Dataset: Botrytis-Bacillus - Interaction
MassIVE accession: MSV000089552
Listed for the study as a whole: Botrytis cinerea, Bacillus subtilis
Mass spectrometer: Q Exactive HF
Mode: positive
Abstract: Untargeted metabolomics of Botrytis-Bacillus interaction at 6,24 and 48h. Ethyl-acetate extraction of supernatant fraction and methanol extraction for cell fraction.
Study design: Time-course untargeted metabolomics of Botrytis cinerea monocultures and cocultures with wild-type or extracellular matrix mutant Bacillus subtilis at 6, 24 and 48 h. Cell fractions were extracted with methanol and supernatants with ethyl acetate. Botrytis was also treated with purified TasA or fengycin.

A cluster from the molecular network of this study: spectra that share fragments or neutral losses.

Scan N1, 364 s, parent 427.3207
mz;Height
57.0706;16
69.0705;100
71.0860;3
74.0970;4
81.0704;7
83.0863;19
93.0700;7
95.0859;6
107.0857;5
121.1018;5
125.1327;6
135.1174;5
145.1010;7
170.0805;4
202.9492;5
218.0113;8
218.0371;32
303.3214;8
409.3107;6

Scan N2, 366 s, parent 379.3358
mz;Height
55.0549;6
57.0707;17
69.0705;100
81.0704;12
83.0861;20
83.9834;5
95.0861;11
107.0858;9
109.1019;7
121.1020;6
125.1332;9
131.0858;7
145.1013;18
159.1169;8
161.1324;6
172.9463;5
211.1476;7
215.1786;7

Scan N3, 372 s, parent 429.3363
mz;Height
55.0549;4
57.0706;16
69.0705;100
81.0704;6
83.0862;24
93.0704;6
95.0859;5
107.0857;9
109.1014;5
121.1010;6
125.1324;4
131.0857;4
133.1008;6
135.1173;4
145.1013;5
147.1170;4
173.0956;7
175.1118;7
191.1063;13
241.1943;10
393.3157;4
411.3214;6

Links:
N3 = N2 +H2O3 (50.0005)
N3 = N1 +H2 (2.0156)

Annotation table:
N3: Tentative: Ergosterol peroxide (C28H44O3, [M+H]+), CC(C)C(C)C=CC(C)C1CCC2C1(C)CCC1C23C=CC2(CC(O)CCC12C)OO3, or a close isomer. (Steroids and steroid derivatives)
N2: Peaks explained: 145.1013 C11H13+, 95.0861 C7H11+, 83.0861 C6H11+, 81.0704 C6H9+, 69.0705 C5H9+, 57.0707 C4H9+. Composition C28H43+; not identified further. Likely class: Steroids and steroid derivatives.
N1: Composition C28H43O3+; not identified further.
